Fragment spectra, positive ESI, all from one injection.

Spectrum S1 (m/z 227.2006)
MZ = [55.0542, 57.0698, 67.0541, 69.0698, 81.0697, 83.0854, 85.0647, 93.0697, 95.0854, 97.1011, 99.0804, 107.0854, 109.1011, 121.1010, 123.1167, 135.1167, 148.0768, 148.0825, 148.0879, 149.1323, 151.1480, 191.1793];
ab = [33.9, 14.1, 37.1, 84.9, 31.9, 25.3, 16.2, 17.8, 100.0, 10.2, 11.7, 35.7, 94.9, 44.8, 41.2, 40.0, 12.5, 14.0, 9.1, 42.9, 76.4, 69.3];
assignment = ["C4H7+ loss of C10H20O2", "C4H9+ loss of C10H18O2", "C5H7+ loss of C9H20O2", "C5H9+ loss of C9H18O2", "C6H9+ loss of C8H18O2", "C6H11+ loss of C8H16O2", "C5H9O+ loss of C9H18O", "C7H9+ loss of C7H18O2", "C7H11+ loss of C7H16O2", "C7H13+ loss of C7H14O2", "C6H11O+ loss of C8H16O", "C8H11+ loss of C6H16O2", "C8H13+ loss of C6H14O2", "C9H13+ loss of C5H14O2", "C9H15+ loss of C5H12O2", "", "", "", "", "C11H17+ loss of C3H10O2", "C11H19+ loss of C3H8O2", "C14H23+ loss of 2 H2O"]
C14H27O2+; most likely C14H26O2 as [M+H]+. No structure assigned. Estimated probability 0.94. RT 14.1 min.

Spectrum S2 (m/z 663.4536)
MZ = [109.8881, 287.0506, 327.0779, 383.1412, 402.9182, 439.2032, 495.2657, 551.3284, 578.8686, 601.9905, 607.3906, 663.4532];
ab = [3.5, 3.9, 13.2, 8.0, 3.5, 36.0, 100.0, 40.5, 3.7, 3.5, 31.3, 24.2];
assignment = ["", "", "", "C22H24O4P+", "", "C26H32O4P+", "C30H40O4P+ loss of C12H24", "C34H48O4P+ loss of C8H16", "", "", "C38H56O4P+ loss of C4H8", "C42H64O4P+ precursor"]
[M+H]+, C42H63O4P, CC(C)(C)c1ccc(OP(=O)(Oc2ccc(C(C)(C)C)cc2C(C)(C)C)Oc2ccc(C(C)(C)C)cc2C(C)(C)C)c(C(C)(C)C)c1, Tris(2,4-di-tert-butylphenyl)phosphate [level 2]. (Organic acids and derivatives / Organic phosphoric acids and derivatives). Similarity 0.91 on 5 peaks. RT 16.2 min.

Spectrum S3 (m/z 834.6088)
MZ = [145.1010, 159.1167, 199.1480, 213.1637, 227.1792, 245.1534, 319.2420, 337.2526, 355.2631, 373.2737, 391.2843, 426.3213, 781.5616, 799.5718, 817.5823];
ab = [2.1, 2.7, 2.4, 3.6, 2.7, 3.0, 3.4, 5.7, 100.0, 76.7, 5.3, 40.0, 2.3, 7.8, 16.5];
assignment = ["", "", "", "", "", "", "", "C24H33O+", "C24H35O2+", "C24H37O3+", "C24H39O4+", "C24H44NO5+", "", "C48H79O9+ loss of H2O + NH3", "C48H81O10+ loss of NH3"]
The ion is C48H84NO10+. Estimated probability 0.95. RT 13.5 min.

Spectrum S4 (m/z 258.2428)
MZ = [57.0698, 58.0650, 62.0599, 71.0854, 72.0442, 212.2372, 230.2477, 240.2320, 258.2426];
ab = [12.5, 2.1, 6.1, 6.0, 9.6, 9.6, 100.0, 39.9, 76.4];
assignment = ["C4H9+", "", "C2H8NO+ loss of C13H24O", "C5H11+ loss of C10H21NO2", "C3H6NO+ loss of C12H26O", "C14H30N+ loss of CH2O2", "C14H32NO+ loss of CO", "C15H30NO+ loss of H2O", "C15H32NO2+ precursor"]
C15H32NO2+; most likely C15H31NO2 as [M+H]+. No structure assigned. Likely class: Carboxylic acids and derivatives. Estimated probability 0.93. RT 14.9 min.
Chance of each structure for C15H31NO2 [M+H]+: CCCCCCCCCCCCN(C=O)CCO (in silico) (0.20); none of these (0.80)

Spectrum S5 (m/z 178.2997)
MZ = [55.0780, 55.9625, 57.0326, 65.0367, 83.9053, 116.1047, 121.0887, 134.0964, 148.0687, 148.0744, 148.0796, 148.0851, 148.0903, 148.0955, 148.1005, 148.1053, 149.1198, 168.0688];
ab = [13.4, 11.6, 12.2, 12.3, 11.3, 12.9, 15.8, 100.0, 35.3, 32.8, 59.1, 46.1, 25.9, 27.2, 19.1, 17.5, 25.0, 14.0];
Not annotated. RT 16.2 min.

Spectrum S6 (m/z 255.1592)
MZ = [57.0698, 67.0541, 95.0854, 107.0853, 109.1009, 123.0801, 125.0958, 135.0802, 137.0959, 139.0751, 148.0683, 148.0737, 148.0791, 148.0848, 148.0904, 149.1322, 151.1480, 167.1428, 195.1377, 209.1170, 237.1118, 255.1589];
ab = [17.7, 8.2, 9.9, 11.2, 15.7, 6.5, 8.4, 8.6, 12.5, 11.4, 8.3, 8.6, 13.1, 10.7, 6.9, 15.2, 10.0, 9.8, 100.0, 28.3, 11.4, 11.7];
assignment = ["C4H9+ loss of C10H14O4", "C5H7+ loss of C9H16O4", "C7H11+ loss of C7H12O4", "C8H11+ loss of C6H12O4", "C8H13+ loss of C6H10O4", "C8H11O+ loss of C6H12O3", "C8H13O+ loss of C6H10O3", "C9H11O+ loss of C5H12O3", "C9H13O+ loss of C5H10O3", "C8H11O2+ loss of C6H12O2", "", "", "", "", "", "C11H17+ loss of C3H6O4", "C11H19+ loss of C3H4O4", "C11H19O+ loss of C3H4O3", "C12H19O2+ loss of C2H4O2", "C12H17O3+ loss of C2H6O", "", "C14H23O4+ precursor"]
C14H23O4+; most likely C14H22O4 as [M+H]+. No structure assigned. Estimated probability 0.90. RT 13.8 min.

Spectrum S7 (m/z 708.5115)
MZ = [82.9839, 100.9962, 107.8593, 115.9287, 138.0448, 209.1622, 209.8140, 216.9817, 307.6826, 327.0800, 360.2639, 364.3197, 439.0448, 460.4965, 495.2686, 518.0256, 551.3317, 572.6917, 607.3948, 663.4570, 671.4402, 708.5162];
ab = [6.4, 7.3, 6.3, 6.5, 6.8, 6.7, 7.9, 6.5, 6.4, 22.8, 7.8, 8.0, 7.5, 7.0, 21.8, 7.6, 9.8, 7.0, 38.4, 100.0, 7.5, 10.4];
No annotation. RT 16.4 min.

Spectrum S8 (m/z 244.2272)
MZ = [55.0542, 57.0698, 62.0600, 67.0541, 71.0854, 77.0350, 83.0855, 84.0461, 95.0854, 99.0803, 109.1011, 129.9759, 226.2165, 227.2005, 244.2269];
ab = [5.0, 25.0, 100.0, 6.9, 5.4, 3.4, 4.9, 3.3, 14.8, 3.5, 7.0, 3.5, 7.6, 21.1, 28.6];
assignment = ["C4H7+ loss of C10H23NO2", "C4H9+ loss of C10H21NO2", "C2H8NO+ loss of C12H22O", "C5H7+ loss of C9H23NO2", "C5H11+ loss of C9H19NO2", "", "", "", "C7H11+ loss of C7H19NO2", "", "C8H13+ loss of C6H17NO2", "", "C14H28NO+ loss of H2O", "C14H27O2+ loss of NH3", "C14H30NO2+ precursor"]
[M+H]+, C14H29NO2, CCCCCCCCCCCC(=O)NCCO, N-lauroylethanolamine [level 2] Shorthand NAE 12:0. The spectrum does not place double bonds or branches. Class: Organic nitrogen compounds > Organonitrogen compounds. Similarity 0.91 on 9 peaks. RT 14.4 min.

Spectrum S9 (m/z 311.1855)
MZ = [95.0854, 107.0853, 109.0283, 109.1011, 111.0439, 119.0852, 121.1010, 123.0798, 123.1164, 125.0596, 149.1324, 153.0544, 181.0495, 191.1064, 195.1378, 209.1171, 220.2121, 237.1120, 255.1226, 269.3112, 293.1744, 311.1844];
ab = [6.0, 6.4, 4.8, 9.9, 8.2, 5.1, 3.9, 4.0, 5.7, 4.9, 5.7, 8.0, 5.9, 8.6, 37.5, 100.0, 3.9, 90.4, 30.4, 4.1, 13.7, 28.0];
assignment = ["C7H11+", "C8H11+", "C6H5O2+", "C8H13+", "C6H7O2+", "C9H11+ loss of C8H16O5", "", "C8H11O+ loss of C9H16O4", "C9H15+ loss of C8H12O5", "C7H9O2+ loss of C10H18O3", "C11H17+ loss of C6H10O5", "C8H9O3+ loss of C9H18O2", "C9H9O4+ loss of C8H18O", "C12H15O2+ loss of C5H12O3", "C12H19O2+ loss of C5H8O3", "C12H17O3+ loss of C5H10O2", "", "C13H17O4+ loss of C4H10O", "C13H19O5+ loss of C4H8", "", "C17H25O4+ loss of H2O", "C17H27O5+ precursor"]
Ion formula probably C17H27O5+. Estimated probability 0.83. RT 14.0 min.

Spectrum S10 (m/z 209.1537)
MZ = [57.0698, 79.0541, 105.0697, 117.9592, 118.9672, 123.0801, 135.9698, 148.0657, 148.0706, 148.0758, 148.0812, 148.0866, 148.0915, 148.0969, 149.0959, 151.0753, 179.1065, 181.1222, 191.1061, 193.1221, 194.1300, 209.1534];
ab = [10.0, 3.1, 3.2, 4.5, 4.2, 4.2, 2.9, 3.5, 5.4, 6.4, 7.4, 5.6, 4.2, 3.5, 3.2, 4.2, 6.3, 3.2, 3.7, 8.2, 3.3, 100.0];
assignment = ["C4H9+ loss of C9H12O2", "C6H7+ loss of C7H14O2", "C8H9+ loss of C5H12O2", "", "", "C8H11O+ loss of C5H10O", "", "", "", "", "", "", "", "", "C10H13O+ loss of C3H8O", "C9H11O2+ loss of C4H10", "C11H15O2+ loss of C2H6", "C11H17O2+ loss of C2H4", "", "C12H17O2+ loss of CH4", "C12H18O2+•", "C13H21O2+ precursor"]
C13H21O2+; most likely C13H20O2 as [M+H]+. No structure assigned. Estimated probability 0.91. RT 13.9 min.

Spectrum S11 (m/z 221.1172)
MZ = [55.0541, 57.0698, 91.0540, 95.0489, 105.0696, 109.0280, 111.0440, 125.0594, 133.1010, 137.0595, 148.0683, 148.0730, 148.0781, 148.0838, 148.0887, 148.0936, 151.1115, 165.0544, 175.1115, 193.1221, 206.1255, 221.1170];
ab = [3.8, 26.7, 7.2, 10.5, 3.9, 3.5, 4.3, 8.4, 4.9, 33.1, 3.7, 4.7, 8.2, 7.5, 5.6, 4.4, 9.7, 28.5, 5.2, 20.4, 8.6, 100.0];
assignment = ["C4H7+ loss of C9H10O3", "C4H9+ loss of C9H8O3", "C7H7+ loss of C6H10O3", "C6H7O+ loss of C7H10O2", "C8H9+ loss of C5H8O3", "C6H5O2+ loss of C7H12O", "C6H7O2+ loss of C7H10O", "C7H9O2+ loss of C6H8O", "C10H13+ loss of C3H4O3", "C8H9O2+ loss of C5H8O", "", "", "", "", "", "", "C10H15O+ loss of C3H2O2", "C9H9O3+ loss of C4H8", "C12H15O+ loss of CH2O2", "C12H17O2+ loss of CO", "", "C13H17O3+ precursor"]
The ion is C13H17O3+. Estimated probability 1.00. RT 14.6 min.

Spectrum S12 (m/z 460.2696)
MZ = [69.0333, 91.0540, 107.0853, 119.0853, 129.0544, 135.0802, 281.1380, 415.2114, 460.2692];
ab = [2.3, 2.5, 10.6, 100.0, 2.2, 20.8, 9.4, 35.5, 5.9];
assignment = ["", "", "C8H11+", "C9H11+", "", "C9H11O+", "C15H21O5+ loss of C11H17NO", "C24H31O6+ loss of C2H7N", "C26H38NO6+ precursor"]
The ion is best explained as C26H38NO6+. RT 14.1 min.

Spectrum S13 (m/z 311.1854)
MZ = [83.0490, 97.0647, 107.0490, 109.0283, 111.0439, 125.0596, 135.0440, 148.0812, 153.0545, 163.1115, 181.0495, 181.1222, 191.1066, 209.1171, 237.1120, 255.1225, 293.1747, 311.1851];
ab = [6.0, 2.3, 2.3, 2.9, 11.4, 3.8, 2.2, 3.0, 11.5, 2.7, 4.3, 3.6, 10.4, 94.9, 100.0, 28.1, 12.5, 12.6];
assignment = ["C5H7O+", "", "", "", "C6H7O2+", "", "", "", "C8H9O3+ loss of C9H18O2", "", "C9H9O4+ loss of C8H18O", "", "C12H15O2+ loss of C5H12O3", "C12H17O3+ loss of C5H10O2", "C13H17O4+ loss of C4H10O", "C13H19O5+ loss of C4H8", "C17H25O4+ loss of H2O", "C17H27O5+ precursor"]
The ion is C17H27O5+. Estimated probability 0.99. RT 13.6 min.

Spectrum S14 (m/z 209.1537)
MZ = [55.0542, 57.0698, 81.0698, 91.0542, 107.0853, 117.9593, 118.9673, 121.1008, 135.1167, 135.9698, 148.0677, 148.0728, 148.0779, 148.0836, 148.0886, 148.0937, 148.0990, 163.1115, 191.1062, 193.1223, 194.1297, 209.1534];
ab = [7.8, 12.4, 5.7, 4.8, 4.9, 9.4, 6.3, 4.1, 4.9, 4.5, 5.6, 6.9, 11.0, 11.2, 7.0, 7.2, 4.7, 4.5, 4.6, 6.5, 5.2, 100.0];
assignment = ["C4H7+ loss of C9H14O2", "C4H9+ loss of C9H12O2", "C6H9+ loss of C7H12O2", "C7H7+ loss of C6H14O2", "C8H11+ loss of C5H10O2", "", "", "C9H13+ loss of C4H8O2", "C10H15+ loss of C3H6O2", "", "", "", "", "", "", "", "", "C11H15O+ loss of C2H6O", "", "C12H17O2+ loss of CH4", "C12H18O2+•", "C13H21O2+ precursor"]
C13H21O2+; most likely C13H20O2 as [M+H]+. No structure assigned. Estimated probability 0.91. RT 13.9 min.

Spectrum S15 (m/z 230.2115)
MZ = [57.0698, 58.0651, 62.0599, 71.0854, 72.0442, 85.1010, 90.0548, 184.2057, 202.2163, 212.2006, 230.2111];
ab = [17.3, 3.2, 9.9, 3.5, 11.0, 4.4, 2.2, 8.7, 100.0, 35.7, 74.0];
assignment = ["C4H9+ loss of C9H19NO2", "", "C2H8NO+ loss of C11H20O", "", "C3H6NO+ loss of C10H22O", "C6H13+ loss of C7H15NO2", "", "C12H26N+ loss of CH2O2", "C12H28NO+ loss of CO", "C13H26NO+ loss of H2O", "C13H28NO2+ precursor"]
C13H28NO2+; most likely C13H27NO2 as [M+H]+. No structure assigned. Estimated probability 0.95. RT 14.1 min.

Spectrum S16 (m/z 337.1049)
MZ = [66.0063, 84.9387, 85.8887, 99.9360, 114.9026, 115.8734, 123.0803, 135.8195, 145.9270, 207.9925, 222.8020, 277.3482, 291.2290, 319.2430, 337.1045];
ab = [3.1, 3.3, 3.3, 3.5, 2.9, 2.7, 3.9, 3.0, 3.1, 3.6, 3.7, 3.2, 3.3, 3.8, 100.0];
Unassigned. RT 14.3 min.

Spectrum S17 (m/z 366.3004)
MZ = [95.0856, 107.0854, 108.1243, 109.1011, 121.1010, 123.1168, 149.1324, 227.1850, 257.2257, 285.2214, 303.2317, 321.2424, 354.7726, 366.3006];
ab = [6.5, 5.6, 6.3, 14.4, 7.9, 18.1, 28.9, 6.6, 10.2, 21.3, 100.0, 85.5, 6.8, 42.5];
assignment = ["C7H11+", "C8H11+", "", "C8H13+", "C9H13+", "C9H15+", "C11H17+", "", "C19H29+ loss of C3H11NO3", "C20H29O+ loss of C2H11NO2", "C20H31O2+ loss of C2H9NO", "C20H33O3+ loss of C2H7N", "", "C22H40NO3+ precursor"]
The ion is C22H40NO3+. Likely class: Prenol lipids. Estimated probability 1.00. RT 14.7 min.

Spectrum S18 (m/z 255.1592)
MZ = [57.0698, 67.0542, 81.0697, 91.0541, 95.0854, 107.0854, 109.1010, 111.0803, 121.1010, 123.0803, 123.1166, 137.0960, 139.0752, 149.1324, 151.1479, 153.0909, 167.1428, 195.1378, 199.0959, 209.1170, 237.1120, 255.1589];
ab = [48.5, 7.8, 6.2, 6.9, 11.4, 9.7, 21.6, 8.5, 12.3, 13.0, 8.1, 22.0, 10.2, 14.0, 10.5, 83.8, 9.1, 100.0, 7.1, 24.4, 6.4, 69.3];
assignment = ["C4H9+ loss of C10H14O4", "C5H7+ loss of C9H16O4", "C6H9+ loss of C8H14O4", "C7H7+ loss of C7H16O4", "C7H11+ loss of C7H12O4", "C8H11+ loss of C6H12O4", "C8H13+ loss of C6H10O4", "C7H11O+ loss of C7H12O3", "C9H13+ loss of C5H10O4", "C8H11O+ loss of C6H12O3", "C9H15+ loss of C5H8O4", "C9H13O+ loss of C5H10O3", "C8H11O2+ loss of C6H12O2", "C11H17+ loss of C3H6O4", "C11H19+ loss of C3H4O4", "C9H13O2+ loss of C5H10O2", "C11H19O+ loss of C3H4O3", "C12H19O2+ loss of C2H4O2", "C10H15O4+ loss of C4H8", "C12H17O3+ loss of C2H6O", "", "C14H23O4+ precursor"]
The ion is C14H23O4+. Estimated probability 0.97. RT 13.9 min.

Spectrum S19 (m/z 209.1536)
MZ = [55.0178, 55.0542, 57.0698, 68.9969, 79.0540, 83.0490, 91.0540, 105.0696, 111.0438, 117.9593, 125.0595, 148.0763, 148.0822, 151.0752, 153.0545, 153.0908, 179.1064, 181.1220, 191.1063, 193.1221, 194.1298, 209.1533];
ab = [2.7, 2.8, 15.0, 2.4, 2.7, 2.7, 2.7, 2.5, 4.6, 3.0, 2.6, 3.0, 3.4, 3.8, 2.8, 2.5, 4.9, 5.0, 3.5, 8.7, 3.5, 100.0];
assignment = ["C3H3O+ loss of C10H18O", "C4H7+ loss of C9H14O2", "C4H9+ loss of C9H12O2", "C3HO2+ loss of C10H20", "C6H7+ loss of C7H14O2", "C5H7O+ loss of C8H14O", "C7H7+ loss of C6H14O2", "C8H9+ loss of C5H12O2", "C6H7O2+ loss of C7H14", "", "C7H9O2+ loss of C6H12", "", "", "C9H11O2+ loss of C4H10", "", "C9H13O2+ loss of C4H8", "C11H15O2+ loss of C2H6", "C11H17O2+ loss of C2H4", "", "C12H17O2+ loss of CH4", "C12H18O2+•", "C13H21O2+ precursor"]
C13H21O2+; most likely C13H20O2 as [M+H]+. No structure assigned. Likely class: Pyrans. Estimated probability 0.97. RT 13.7 min.

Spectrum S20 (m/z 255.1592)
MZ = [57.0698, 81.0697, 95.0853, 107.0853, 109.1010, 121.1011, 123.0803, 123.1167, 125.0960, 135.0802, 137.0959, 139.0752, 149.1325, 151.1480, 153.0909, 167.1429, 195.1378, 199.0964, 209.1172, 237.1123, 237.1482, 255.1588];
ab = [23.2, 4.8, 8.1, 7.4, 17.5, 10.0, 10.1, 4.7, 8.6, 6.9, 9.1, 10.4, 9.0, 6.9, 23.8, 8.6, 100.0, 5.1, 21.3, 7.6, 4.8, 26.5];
assignment = ["C4H9+ loss of C10H14O4", "C6H9+ loss of C8H14O4", "C7H11+ loss of C7H12O4", "C8H11+ loss of C6H12O4", "C8H13+ loss of C6H10O4", "C9H13+ loss of C5H10O4", "C8H11O+ loss of C6H12O3", "C9H15+ loss of C5H8O4", "C8H13O+ loss of C6H10O3", "C9H11O+ loss of C5H12O3", "C9H13O+ loss of C5H10O3", "C8H11O2+ loss of C6H12O2", "C11H17+ loss of C3H6O4", "C11H19+ loss of C3H4O4", "C9H13O2+ loss of C5H10O2", "C11H19O+ loss of C3H4O3", "C12H19O2+ loss of C2H4O2", "C10H15O4+ loss of C4H8", "C12H17O3+ loss of C2H6O", "", "C14H21O3+ loss of H2O", "C14H23O4+ precursor"]
The ion is C14H23O4+. Estimated probability 0.97. RT 13.9 min.

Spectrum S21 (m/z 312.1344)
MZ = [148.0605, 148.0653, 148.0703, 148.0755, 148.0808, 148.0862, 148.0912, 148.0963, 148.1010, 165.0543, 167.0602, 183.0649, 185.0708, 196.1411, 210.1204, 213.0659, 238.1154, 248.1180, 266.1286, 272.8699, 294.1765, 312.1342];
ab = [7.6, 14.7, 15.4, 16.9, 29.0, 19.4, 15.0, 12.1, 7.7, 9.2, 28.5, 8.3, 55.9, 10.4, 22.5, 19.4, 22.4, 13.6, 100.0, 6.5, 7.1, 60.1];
assignment = ["", "", "", "", "", "", "", "", "", "C9H9O3+ loss of C8H9N3", "C11H7N2+ loss of C6H11NO3", "", "C11H9N2O+ loss of C6H9NO2", "", "", "C12H9N2O2+ loss of C5H9NO", "", "C16H14N3+ loss of CH2O2 + H2O", "C16H16N3O+ loss of CH2O2", "", "", "C17H18N3O3+ precursor"]
C17H18N3O3+; most likely C17H17N3O3 as [M+H]+. No structure assigned. Estimated probability 0.99. RT 14.0 min.
Chance of each structure for C17H17N3O3 [M+H]+: CC(C)C(NC(=O)c1cc2c(cn1)[nH]c1ccccc12)C(=O)O (0.39); CC(C)C(NC(=O)c1nccc2c1[nH]c1ccccc12)C(=O)O (in silico) (0.03); none of these (0.58)

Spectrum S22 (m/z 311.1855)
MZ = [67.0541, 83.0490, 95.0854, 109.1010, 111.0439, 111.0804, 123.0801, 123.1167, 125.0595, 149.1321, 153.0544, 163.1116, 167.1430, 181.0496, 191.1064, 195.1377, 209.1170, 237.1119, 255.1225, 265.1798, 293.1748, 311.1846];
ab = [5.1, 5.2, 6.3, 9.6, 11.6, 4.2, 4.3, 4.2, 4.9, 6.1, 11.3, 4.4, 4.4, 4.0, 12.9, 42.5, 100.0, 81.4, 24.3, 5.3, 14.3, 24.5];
assignment = ["C5H7+", "C5H7O+", "C7H11+", "C8H13+", "C6H7O2+", "C7H11O+", "C8H11O+ loss of C9H16O4", "C9H15+ loss of C8H12O5", "C7H9O2+ loss of C10H18O3", "C11H17+ loss of C6H10O5", "C8H9O3+ loss of C9H18O2", "C11H15O+ loss of C6H12O4", "C11H19O+ loss of C6H8O4", "", "C12H15O2+ loss of C5H12O3", "C12H19O2+ loss of C5H8O3", "C12H17O3+ loss of C5H10O2", "C13H17O4+ loss of C4H10O", "C13H19O5+ loss of C4H8", "C16H25O3+ loss of CH2O2", "C17H25O4+ loss of H2O", "C17H27O5+ precursor"]
Ion formula probably C17H27O5+. Estimated probability 0.83. RT 13.9 min.

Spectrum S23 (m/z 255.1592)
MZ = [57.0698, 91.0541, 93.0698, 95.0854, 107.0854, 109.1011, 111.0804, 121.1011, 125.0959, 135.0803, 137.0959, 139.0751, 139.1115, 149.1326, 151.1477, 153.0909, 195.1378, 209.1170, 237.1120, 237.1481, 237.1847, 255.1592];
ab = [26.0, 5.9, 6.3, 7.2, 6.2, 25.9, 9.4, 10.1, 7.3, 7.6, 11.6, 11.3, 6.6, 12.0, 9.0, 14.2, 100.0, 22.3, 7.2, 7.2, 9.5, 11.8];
assignment = ["C4H9+ loss of C10H14O4", "C7H7+ loss of C7H16O4", "C7H9+ loss of C7H14O4", "C7H11+ loss of C7H12O4", "C8H11+ loss of C6H12O4", "C8H13+ loss of C6H10O4", "C7H11O+ loss of C7H12O3", "C9H13+ loss of C5H10O4", "C8H13O+ loss of C6H10O3", "C9H11O+ loss of C5H12O3", "C9H13O+ loss of C5H10O3", "C8H11O2+ loss of C6H12O2", "C9H15O+ loss of C5H8O3", "C11H17+ loss of C3H6O4", "C11H19+ loss of C3H4O4", "C9H13O2+ loss of C5H10O2", "C12H19O2+ loss of C2H4O2", "C12H17O3+ loss of C2H6O", "", "C14H21O3+ loss of H2O", "", "C14H23O4+ precursor"]
The ion is C14H23O4+. Estimated probability 0.99. RT 14.0 min.

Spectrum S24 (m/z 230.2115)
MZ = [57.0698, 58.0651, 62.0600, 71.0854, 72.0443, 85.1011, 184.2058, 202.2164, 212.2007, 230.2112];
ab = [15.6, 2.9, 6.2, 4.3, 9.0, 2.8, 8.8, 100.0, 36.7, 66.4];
assignment = ["C4H9+ loss of C9H19NO2", "", "C2H8NO+ loss of C11H20O", "C5H11+ loss of C8H17NO2", "C3H6NO+ loss of C10H22O", "", "C12H26N+ loss of CH2O2", "C12H28NO+ loss of CO", "C13H26NO+ loss of H2O", "C13H28NO2+ precursor"]
C13H28NO2+; most likely C13H27NO2 as [M+H]+. No structure assigned. Estimated probability 0.96. RT 14.2 min.

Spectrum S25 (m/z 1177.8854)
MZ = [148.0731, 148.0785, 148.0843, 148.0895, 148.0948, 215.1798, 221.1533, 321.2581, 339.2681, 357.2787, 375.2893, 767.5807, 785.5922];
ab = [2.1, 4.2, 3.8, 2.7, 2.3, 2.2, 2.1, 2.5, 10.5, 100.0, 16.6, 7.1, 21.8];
No confident match or formula. RT 14.6 min.

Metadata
MS platform: Orbitrap Fusion Lumos
Preparation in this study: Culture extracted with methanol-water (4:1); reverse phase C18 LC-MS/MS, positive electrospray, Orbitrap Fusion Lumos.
Run type: medium control
Method: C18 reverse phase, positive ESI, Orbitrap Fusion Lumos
Bile acid set: unconjugated (CD)
Strain: BL21(DE3)
Material: bacterial culture
Genotype: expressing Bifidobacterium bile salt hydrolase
Extract: methanol-water (4:1)
Project: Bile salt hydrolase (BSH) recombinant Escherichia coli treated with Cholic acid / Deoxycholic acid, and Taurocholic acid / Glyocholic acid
Tags: Escherichia coli BL21 (DE3), Cholic Acid, Deoxycholic Acid, Taurochloric acid, Glyococholic acid, Bile salt hydrolase
